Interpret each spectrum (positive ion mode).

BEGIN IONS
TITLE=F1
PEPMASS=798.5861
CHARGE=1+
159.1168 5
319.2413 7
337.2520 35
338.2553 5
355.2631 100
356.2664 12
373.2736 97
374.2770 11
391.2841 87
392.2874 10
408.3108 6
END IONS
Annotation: The ion is C48H80NO8+. Another ion of the same compound would help confirm this. Retention time: 5.3 min.
Annotated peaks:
  159.1168 C12H15+
  319.2413 C24H31+
  337.2520 C24H33O+
  355.2631 C24H35O2+
  373.2736 C24H37O3+
  391.2841 C24H39O4+
  408.3108 C24H42NO4+

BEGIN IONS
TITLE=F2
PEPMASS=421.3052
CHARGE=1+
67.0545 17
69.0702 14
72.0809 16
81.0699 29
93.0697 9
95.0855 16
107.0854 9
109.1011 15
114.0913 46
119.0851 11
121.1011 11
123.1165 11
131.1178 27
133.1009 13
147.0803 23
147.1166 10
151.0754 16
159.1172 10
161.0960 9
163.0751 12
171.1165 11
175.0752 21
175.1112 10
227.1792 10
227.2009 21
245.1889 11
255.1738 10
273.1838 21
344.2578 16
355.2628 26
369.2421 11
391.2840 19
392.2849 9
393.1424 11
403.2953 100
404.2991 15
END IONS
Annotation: C24H41N2O4+; most likely C24H40N2O4 as [M+H]+. No structure assigned. Retention time: 5.2 min.
Annotated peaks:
  67.0545 C5H7+
  69.0702 C5H9+
  72.0809 C4H10N+
  81.0699 C6H9+
  93.0697 C7H9+
  95.0855 C7H11+
  107.0854 C8H11+
  109.1011 C8H13+
  114.0913 C6H12NO+
  119.0851 C9H11+
  121.1011 C9H13+
  123.1165 C9H15+
  131.1178 C6H15N2O+
  147.0803 C10H11O+
  147.1166 C11H15+
  151.0754 C9H11O2+
  159.1172 C12H15+
  161.0960 C11H13O+
  163.0751 C10H11O2+
  171.1165 C13H15+
  175.0752 C11H11O2+
  175.1112 C12H15O+
  227.1792 C17H23+
  227.2009 C14H27O2+
  245.1889 C17H25O+
  273.1838 C18H25O2+
  344.2578 C22H34NO2+
  403.2953 C24H39N2O3+

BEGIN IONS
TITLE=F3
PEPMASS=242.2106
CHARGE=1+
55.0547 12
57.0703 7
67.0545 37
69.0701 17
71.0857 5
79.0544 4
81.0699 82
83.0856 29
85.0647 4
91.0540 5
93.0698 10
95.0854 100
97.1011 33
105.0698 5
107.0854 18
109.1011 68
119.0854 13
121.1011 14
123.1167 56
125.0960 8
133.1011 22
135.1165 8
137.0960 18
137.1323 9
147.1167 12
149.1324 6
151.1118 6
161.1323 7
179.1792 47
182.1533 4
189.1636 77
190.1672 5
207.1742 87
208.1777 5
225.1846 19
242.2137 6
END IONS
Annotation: The ion is C14H28NO2+. Retention time: 5.3 min.
Annotated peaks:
  55.0547 C4H7+
  57.0703 C4H9+
  67.0545 C5H7+
  69.0701 C5H9+
  71.0857 C5H11+
  79.0544 C6H7+
  81.0699 C6H9+
  83.0856 C6H11+
  85.0647 C5H9O+
  91.0540 C7H7+
  93.0698 C7H9+
  95.0854 C7H11+
  97.1011 C7H13+
  105.0698 C8H9+
  107.0854 C8H11+
  109.1011 C8H13+
  119.0854 C9H11+
  121.1011 C9H13+
  123.1167 C9H15+
  125.0960 C8H13O+
  137.1323 C10H17+
  147.1167 C11H15+
  149.1324 C11H17+
  161.1323 C12H17+
  179.1792 C13H23+
  182.1533 C11H20NO+
  189.1636 C14H21+
  207.1742 C14H23O+
  225.1846 C14H25O2+
  242.2137 C14H28NO2+ (precursor)

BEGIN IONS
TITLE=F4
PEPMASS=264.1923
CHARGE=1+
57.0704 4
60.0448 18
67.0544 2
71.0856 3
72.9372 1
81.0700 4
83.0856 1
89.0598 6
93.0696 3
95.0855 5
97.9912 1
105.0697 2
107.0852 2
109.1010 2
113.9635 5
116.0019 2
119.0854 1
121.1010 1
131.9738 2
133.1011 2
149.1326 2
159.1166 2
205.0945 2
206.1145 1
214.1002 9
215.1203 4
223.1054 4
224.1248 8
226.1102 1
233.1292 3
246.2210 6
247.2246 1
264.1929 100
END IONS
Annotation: The ion is C14H27NNaO2+. Another ion of the same compound would help confirm this. Retention time: 5.3 min.
Annotated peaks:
  57.0704 C4H9+
  60.0448 C2H6NO+
  67.0544 C5H7+
  71.0856 C5H11+
  81.0700 C6H9+
  83.0856 C6H11+
  93.0696 C7H9+
  95.0855 C7H11+
  105.0697 C8H9+
  107.0852 C8H11+
  109.1010 C8H13+
  119.0854 C9H11+
  121.1010 C9H13+
  149.1326 C11H17+
  159.1166 C12H15+
  206.1145 C10H17NNaO2+
  264.1929 C14H27NNaO2+ (precursor)

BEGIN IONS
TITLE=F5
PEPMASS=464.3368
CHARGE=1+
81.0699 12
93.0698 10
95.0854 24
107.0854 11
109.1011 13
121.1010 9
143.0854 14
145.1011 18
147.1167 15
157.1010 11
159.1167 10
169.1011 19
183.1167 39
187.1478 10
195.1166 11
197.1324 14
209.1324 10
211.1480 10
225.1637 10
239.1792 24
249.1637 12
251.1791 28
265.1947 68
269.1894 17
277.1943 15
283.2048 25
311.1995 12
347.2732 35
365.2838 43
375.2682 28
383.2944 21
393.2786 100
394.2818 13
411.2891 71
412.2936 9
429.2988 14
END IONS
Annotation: The ion is C27H46NO5+. Likely class: Steroids and steroid derivatives. Retention time: 5.3 min.
Annotated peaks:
  81.0699 C6H9+
  93.0698 C7H9+
  95.0854 C7H11+
  107.0854 C8H11+
  109.1011 C8H13+
  121.1010 C9H13+
  143.0854 C11H11+
  145.1011 C11H13+
  147.1167 C11H15+
  157.1010 C12H13+
  159.1167 C12H15+
  169.1011 C13H13+
  183.1167 C14H15+
  187.1478 C14H19+
  195.1166 C15H15+
  197.1324 C15H17+
  209.1324 C16H17+
  211.1480 C16H19+
  225.1637 C17H21+
  239.1792 C18H23+
  249.1637 C19H21+
  251.1791 C19H23+
  347.2732 C26H35+
  365.2838 C26H37O+
  375.2682 C27H35O+
  383.2944 C26H39O2+
  393.2786 C27H37O2+
  411.2891 C27H39O3+
  429.2988 C27H41O4+

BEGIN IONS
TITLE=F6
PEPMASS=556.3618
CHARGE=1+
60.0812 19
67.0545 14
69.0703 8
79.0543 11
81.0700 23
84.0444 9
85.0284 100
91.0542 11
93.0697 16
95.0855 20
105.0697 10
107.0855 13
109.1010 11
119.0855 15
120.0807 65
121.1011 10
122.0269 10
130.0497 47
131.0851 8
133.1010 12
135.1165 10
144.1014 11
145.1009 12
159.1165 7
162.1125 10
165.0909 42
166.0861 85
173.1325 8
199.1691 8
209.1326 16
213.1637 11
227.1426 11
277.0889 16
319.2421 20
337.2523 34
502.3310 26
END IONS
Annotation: [M+H]+ of C33H49NO6: Phe-CA, CC(CCC(=O)NC(Cc1ccccc1)C(=O)O)C1CCC2C3C(O)CC4CC(O)CCC4(C)C3CC(O)C12C, or an isomer much like it. Likely class: Steroids and steroid derivatives. Retention time: 5.3 min.
Annotated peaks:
  60.0812 C3H10N+
  67.0545 C5H7+
  69.0703 C5H9+
  79.0543 C6H7+
  81.0700 C6H9+
  84.0444 C4H6NO+
  85.0284 C4H5O2+
  91.0542 C7H7+
  93.0697 C7H9+
  95.0855 C7H11+
  105.0697 C8H9+
  107.0855 C8H11+
  109.1010 C8H13+
  119.0855 C9H11+
  120.0807 C8H10N+
  121.1011 C9H13+
  130.0497 C5H8NO3+
  131.0851 C10H11+
  135.1165 C10H15+
  144.1014 C7H14NO2+
  145.1009 C11H13+
  159.1165 C12H15+
  162.1125 C7H16NO3+
  165.0909 C10H13O2+
  166.0861 C9H12NO2+
  173.1325 C13H17+
  199.1691 C12H23O2+
  209.1326 C16H17+
  213.1637 C16H21+
  227.1426 C16H19O+
  319.2421 C24H31+
  337.2523 C24H33O+
  502.3310 C33H44NO3+
Structure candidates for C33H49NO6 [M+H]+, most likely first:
  Phe-CA, CC(CCC(=O)NC(Cc1ccccc1)C(=O)O)C1CCC2C3C(O)CC4CC(O)CCC4(C)C3CC(O)C12C (0.10)
  something else (0.90)

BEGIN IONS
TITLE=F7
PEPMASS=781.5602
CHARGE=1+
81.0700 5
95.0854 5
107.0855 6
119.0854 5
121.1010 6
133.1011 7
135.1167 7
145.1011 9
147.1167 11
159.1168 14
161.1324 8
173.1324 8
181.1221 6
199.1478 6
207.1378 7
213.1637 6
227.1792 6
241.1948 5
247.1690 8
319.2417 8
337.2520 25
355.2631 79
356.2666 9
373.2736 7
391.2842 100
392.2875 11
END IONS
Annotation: The ion is C48H77O8+. Likely class: Steroids and steroid derivatives. Retention time: 5.2 min.
Annotated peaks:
  81.0700 C6H9+
  95.0854 C7H11+
  107.0855 C8H11+
  119.0854 C9H11+
  121.1010 C9H13+
  135.1167 C10H15+
  145.1011 C11H13+
  147.1167 C11H15+
  159.1168 C12H15+
  161.1324 C12H17+
  173.1324 C13H17+
  181.1221 C11H17O2+
  199.1478 C15H19+
  207.1378 C13H19O2+
  213.1637 C16H21+
  227.1792 C17H23+
  241.1948 C18H25+
  247.1690 C16H23O2+
  319.2417 C24H31+
  337.2520 C24H33O+
  355.2631 C24H35O2+
  373.2736 C24H37O3+
  391.2842 C24H39O4+

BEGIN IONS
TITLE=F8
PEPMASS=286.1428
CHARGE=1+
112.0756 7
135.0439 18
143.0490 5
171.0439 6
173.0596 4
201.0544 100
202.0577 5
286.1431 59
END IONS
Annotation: Level 2: Piperine | C17H19NO3 | [M+H]+ | C1CCCN(C(=O)C=CC=Cc2ccc3c(c2)OCO3)C1. Compound class: Alkaloids and derivatives. Retention time: 5.3 min.
Annotated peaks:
  112.0756 C6H10NO+ from *C(=O)N1CCCCC1
  135.0439 C8H7O2+
  143.0490 C10H7O+
  171.0439 C11H7O2+
  173.0596 C11H9O2+ from *C=CC=Cc1ccc2c(c1)OCO2
  201.0544 C12H9O3+ from *C(=O)C=CC=Cc1ccc2c(c1)OCO2
  286.1431 C17H20NO3+ (precursor)

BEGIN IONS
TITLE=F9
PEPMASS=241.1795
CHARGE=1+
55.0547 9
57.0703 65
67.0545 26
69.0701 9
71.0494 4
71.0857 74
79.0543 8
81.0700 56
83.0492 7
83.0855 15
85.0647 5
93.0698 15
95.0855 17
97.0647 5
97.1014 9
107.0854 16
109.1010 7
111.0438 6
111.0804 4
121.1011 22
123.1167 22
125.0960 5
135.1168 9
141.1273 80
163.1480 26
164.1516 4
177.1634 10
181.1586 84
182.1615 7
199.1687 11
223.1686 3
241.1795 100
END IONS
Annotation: The ion is C14H25O3+. Retention time: 5.1 min.
Annotated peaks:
  55.0547 C4H7+
  57.0703 C4H9+
  67.0545 C5H7+
  69.0701 C5H9+
  71.0494 C4H7O+
  71.0857 C5H11+
  79.0543 C6H7+
  81.0700 C6H9+
  83.0492 C5H7O+
  83.0855 C6H11+
  85.0647 C5H9O+
  93.0698 C7H9+
  95.0855 C7H11+
  97.0647 C6H9O+
  97.1014 C7H13+
  107.0854 C8H11+
  109.1010 C8H13+
  111.0438 C6H7O2+
  111.0804 C7H11O+
  121.1011 C9H13+
  123.1167 C9H15+
  125.0960 C8H13O+
  135.1168 C10H15+
  141.1273 C9H17O+
  163.1480 C12H19+
  177.1634 C13H21+
  181.1586 C12H21O+
  199.1687 C12H23O2+
  223.1686 C14H23O2+
  241.1795 C14H25O3+ (precursor)

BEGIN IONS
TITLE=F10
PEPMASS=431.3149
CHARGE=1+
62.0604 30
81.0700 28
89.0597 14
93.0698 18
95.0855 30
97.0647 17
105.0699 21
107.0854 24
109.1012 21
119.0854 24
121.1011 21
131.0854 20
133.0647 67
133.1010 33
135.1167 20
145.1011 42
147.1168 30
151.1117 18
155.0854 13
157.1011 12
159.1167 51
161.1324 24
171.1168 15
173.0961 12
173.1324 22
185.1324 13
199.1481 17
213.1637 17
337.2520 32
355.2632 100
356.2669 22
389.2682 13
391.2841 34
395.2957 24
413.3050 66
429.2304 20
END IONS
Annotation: The ion is C27H43O4+. Likely class: Steroids and steroid derivatives. Retention time: 5.2 min.
Annotated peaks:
  81.0700 C6H9+
  93.0698 C7H9+
  95.0855 C7H11+
  97.0647 C6H9O+
  105.0699 C8H9+
  107.0854 C8H11+
  109.1012 C8H13+
  119.0854 C9H11+
  121.1011 C9H13+
  131.0854 C10H11+
  133.0647 C9H9O+
  135.1167 C10H15+
  145.1011 C11H13+
  147.1168 C11H15+
  151.1117 C10H15O+
  155.0854 C12H11+
  157.1011 C12H13+
  159.1167 C12H15+
  161.1324 C12H17+
  171.1168 C13H15+
  173.0961 C12H13O+
  173.1324 C13H17+
  185.1324 C14H17+
  199.1481 C15H19+
  213.1637 C16H21+
  337.2520 C24H33O+
  355.2632 C24H35O2+
  389.2682 C24H37O4+
  391.2841 C24H39O4+
  395.2957 C27H39O2+
  413.3050 C27H41O3+

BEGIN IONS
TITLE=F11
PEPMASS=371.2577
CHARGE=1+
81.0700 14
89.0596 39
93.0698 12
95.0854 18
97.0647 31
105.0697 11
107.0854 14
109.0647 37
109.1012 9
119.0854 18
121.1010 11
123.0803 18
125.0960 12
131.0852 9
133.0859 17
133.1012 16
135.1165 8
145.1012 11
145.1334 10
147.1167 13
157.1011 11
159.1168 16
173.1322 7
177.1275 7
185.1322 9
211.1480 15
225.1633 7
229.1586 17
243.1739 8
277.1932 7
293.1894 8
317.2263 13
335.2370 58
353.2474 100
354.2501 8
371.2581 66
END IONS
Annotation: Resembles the [M+H]+ spectrum of Testololactone (CC12CCC3C(CC=C4CC(=O)CCC43C)C1CCC(=O)O2, m/z 303.1955); the precursor differs by +C5H8. So [M+H]+ of C24H34O3. Treat the relationship as a lead only. Retention time: 5.2 min.
Annotated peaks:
  81.0700 C6H9+
  93.0698 C7H9+
  95.0854 C7H11+
  97.0647 C6H9O+
  105.0697 C8H9+
  107.0854 C8H11+
  109.0647 C7H9O+
  119.0854 C9H11+
  121.1010 C9H13+
  123.0803 C8H11O+
  131.0852 C10H11+
  145.1012 C11H13+
  147.1167 C11H15+
  157.1011 C12H13+
  159.1168 C12H15+
  173.1322 C13H17+
  177.1275 C12H17O+
  185.1322 C14H17+
  211.1480 C16H19+
  225.1633 C17H21+
  229.1586 C16H21O+
  243.1739 C17H23O+
  317.2263 C24H29+
  335.2370 C24H31O+
  353.2474 C24H33O2+
  371.2581 C24H35O3+ (precursor)

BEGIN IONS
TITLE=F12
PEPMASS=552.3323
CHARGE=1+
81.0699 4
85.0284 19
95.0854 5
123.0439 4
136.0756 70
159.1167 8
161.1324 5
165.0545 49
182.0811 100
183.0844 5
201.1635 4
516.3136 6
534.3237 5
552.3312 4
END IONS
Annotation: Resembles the [M+H-H2O]+ spectrum of Tyr-HDCA (CC(CCC(=O)NC(Cc1ccc(O)cc1)C(=O)O)C1CCC2C3CC(O)C4CC(O)CCC4(C)C3CCC12C, m/z 538.3527); the precursor differs by +O -H2. That gives C33H46NO6+. Likely change: CH2 oxidized to a carbonyl. The link is tentative. Retention time: 5.1 min.
Annotated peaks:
  81.0699 C6H9+
  95.0854 C7H11+
  123.0439 C7H7O2+
  136.0756 C8H10NO+
  159.1167 C12H15+
  161.1324 C12H17+
  165.0545 C9H9O3+
  182.0811 C9H12NO3+
  201.1635 C15H21+
  552.3312 C33H46NO6+ (precursor)

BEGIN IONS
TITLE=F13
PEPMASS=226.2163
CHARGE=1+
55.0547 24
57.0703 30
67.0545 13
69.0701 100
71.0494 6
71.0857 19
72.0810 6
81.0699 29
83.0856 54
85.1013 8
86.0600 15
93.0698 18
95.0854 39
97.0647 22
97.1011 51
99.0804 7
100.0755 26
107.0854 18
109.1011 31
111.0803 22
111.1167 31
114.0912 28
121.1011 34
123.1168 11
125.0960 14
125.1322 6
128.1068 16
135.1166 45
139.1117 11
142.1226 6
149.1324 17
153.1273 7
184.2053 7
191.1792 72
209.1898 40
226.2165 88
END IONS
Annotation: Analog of FA 18:1 amide; mass difference -56.0626, -C4H8. So [M+H]+ of C14H27NO. Reads as C4H8 fewer (shorter chain). Retention time: 5.1 min.
Annotated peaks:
  55.0547 C4H7+
  57.0703 C4H9+
  67.0545 C5H7+
  69.0701 C5H9+
  71.0494 C4H7O+
  71.0857 C5H11+
  72.0810 C4H10N+
  81.0699 C6H9+
  83.0856 C6H11+
  85.1013 C6H13+
  86.0600 C4H8NO+
  93.0698 C7H9+
  95.0854 C7H11+
  97.0647 C6H9O+
  97.1011 C7H13+
  100.0755 C5H10NO+
  107.0854 C8H11+
  109.1011 C8H13+
  111.0803 C7H11O+
  111.1167 C8H15+
  114.0912 C6H12NO+
  121.1011 C9H13+
  123.1168 C9H15+
  125.0960 C8H13O+
  125.1322 C9H17+
  128.1068 C7H14NO+
  139.1117 C9H15O+
  142.1226 C8H16NO+
  149.1324 C11H17+
  153.1273 C10H17O+
  184.2053 C12H26N+
  191.1792 C14H23+
  209.1898 C14H25O+
  226.2165 C14H28NO+ (precursor)

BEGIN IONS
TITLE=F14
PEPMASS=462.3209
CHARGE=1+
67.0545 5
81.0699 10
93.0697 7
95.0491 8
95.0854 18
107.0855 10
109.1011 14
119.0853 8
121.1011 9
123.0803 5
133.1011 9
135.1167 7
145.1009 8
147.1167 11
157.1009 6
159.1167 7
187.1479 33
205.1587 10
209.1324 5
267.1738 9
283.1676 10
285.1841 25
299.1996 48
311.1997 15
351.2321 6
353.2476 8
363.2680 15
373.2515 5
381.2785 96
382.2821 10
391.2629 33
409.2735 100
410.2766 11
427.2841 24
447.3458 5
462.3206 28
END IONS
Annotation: C27H44NO5+; most likely C27H40O5 as [M+NH4]+. No structure assigned. Retention time: 5.3 min.
Annotated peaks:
  67.0545 C5H7+
  81.0699 C6H9+
  93.0697 C7H9+
  95.0491 C6H7O+
  95.0854 C7H11+
  107.0855 C8H11+
  109.1011 C8H13+
  119.0853 C9H11+
  121.1011 C9H13+
  123.0803 C8H11O+
  135.1167 C10H15+
  145.1009 C11H13+
  147.1167 C11H15+
  157.1009 C12H13+
  159.1167 C12H15+
  187.1479 C14H19+
  205.1587 C14H21O+
  209.1324 C16H17+
  285.1841 C19H25O2+
  299.1996 C20H27O2+
  351.2321 C24H31O2+
  353.2476 C24H33O2+
  363.2680 C26H35O+
  373.2515 C27H33O+
  381.2785 C26H37O2+
  391.2629 C27H35O2+
  409.2735 C27H37O3+
  427.2841 C27H39O4+
  462.3206 C27H44NO5+ (precursor)

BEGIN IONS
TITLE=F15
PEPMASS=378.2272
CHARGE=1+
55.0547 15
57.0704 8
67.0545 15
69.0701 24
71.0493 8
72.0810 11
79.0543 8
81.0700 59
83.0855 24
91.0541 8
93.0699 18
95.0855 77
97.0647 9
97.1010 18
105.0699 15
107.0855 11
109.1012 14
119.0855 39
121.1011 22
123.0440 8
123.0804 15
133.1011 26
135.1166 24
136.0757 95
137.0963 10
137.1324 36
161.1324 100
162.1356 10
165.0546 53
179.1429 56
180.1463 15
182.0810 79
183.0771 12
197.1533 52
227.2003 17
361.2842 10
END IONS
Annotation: Tentative composition C21H32NO5+. Retention time: 5.3 min.
Annotated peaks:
  55.0547 C4H7+
  57.0704 C4H9+
  67.0545 C5H7+
  69.0701 C5H9+
  71.0493 C4H7O+
  72.0810 C4H10N+
  79.0543 C6H7+
  81.0700 C6H9+
  83.0855 C6H11+
  91.0541 C7H7+
  93.0699 C7H9+
  95.0855 C7H11+
  97.0647 C6H9O+
  97.1010 C7H13+
  105.0699 C8H9+
  107.0855 C8H11+
  109.1012 C8H13+
  119.0855 C9H11+
  121.1011 C9H13+
  123.0440 C7H7O2+
  123.0804 C8H11O+
  135.1166 C10H15+
  136.0757 C8H10NO+
  137.0963 C9H13O+
  137.1324 C10H17+
  161.1324 C12H17+
  165.0546 C9H9O3+
  179.1429 C12H19O+
  182.0810 C9H12NO3+
  197.1533 C12H21O2+
  227.2003 C14H27O2+

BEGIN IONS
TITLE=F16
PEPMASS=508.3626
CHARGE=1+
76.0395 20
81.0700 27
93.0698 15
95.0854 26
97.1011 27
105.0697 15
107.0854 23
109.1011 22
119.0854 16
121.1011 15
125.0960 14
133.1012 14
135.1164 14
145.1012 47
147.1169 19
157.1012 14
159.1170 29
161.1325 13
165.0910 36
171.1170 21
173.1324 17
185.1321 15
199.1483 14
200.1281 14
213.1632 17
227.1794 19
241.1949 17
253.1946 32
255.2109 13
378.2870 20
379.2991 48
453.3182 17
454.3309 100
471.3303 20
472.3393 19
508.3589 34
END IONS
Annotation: C29H50NO6+; most likely C29H49NO6 as [M+H]+. No structure assigned. Likely class: Steroids and steroid derivatives. Retention time: 5.2 min.
Annotated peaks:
  76.0395 C2H6NO2+
  81.0700 C6H9+
  93.0698 C7H9+
  95.0854 C7H11+
  97.1011 C7H13+
  105.0697 C8H9+
  107.0854 C8H11+
  109.1011 C8H13+
  119.0854 C9H11+
  121.1011 C9H13+
  125.0960 C8H13O+
  135.1164 C10H15+
  145.1012 C11H13+
  147.1169 C11H15+
  157.1012 C12H13+
  159.1170 C12H15+
  161.1325 C12H17+
  165.0910 C10H13O2+
  171.1170 C13H15+
  173.1324 C13H17+
  185.1321 C14H17+
  199.1483 C15H19+
  200.1281 C10H18NO3+
  213.1632 C16H21+
  227.1794 C17H23+
  241.1949 C18H25+
  253.1946 C19H25+
  255.2109 C19H27+
  379.2991 C27H39O+
  454.3309 C29H44NO3+
  508.3589 C29H50NO6+ (precursor)
Structure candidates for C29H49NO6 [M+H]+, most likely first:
  CC(CCCC(C)C1CCC2C3C(O)CC4CC(O)CCC4(C)C3CC(O)C12C)C(=O)NCC(=O)O (in silico) (0.12)
  something else (0.88)

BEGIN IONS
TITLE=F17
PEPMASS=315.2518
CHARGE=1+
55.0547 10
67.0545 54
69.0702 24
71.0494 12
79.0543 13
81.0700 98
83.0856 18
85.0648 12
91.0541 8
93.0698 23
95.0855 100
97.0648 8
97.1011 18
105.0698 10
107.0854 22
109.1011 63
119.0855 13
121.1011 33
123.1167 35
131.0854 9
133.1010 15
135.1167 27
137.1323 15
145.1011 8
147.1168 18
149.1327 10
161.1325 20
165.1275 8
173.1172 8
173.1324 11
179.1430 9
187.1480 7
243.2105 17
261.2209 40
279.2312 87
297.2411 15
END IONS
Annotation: C18H35O4+; most likely C18H34O4 as [M+H]+. No structure assigned. Retention time: 5.3 min.
Annotated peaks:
  55.0547 C4H7+
  67.0545 C5H7+
  69.0702 C5H9+
  71.0494 C4H7O+
  79.0543 C6H7+
  81.0700 C6H9+
  83.0856 C6H11+
  85.0648 C5H9O+
  91.0541 C7H7+
  93.0698 C7H9+
  95.0855 C7H11+
  97.0648 C6H9O+
  97.1011 C7H13+
  105.0698 C8H9+
  107.0854 C8H11+
  109.1011 C8H13+
  119.0855 C9H11+
  121.1011 C9H13+
  123.1167 C9H15+
  131.0854 C10H11+
  135.1167 C10H15+
  137.1323 C10H17+
  145.1011 C11H13+
  147.1168 C11H15+
  149.1327 C11H17+
  161.1325 C12H17+
  165.1275 C11H17O+
  173.1172 C9H17O3+
  173.1324 C13H17+
  243.2105 C18H27+
  261.2209 C18H29O+
  279.2312 C18H31O2+
  297.2411 C18H33O3+
Structure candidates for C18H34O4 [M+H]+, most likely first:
  18-hydroxy-(9,10)-epoxy-octadecanoate, O=C(O)CCCCCCCC1OC1CCCCCCCCO (0.10)
  something else (0.90)

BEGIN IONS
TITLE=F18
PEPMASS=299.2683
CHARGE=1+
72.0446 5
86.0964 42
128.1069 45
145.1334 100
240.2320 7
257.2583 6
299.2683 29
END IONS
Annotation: C17H35N2O2+; most likely C17H34N2O2 as [M+H]+. No structure assigned. Likely class: Carboximidic acids and derivatives. Retention time: 5.2 min.
Annotated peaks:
  72.0446 C3H6NO+
  86.0964 C5H12N+
  128.1069 C7H14NO+
  145.1334 C7H17N2O+
  240.2320 C15H30NO+
  257.2583 C15H33N2O+
  299.2683 C17H35N2O2+ (precursor)
Structure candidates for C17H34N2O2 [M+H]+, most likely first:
  CCCCCCCCCC(=O)NCCCCCNC(C)=O (in silico) (0.22)
  something else (0.78)

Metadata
Organism: Homo sapiens
Instrument: Q Exactive
Study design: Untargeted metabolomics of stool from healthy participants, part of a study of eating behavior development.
Sample: clinical group: healthy; method: C18 RP-UHPLC, Q Exactive, positive mode; material: stool; extract: ethanol-water (9:1)
Study: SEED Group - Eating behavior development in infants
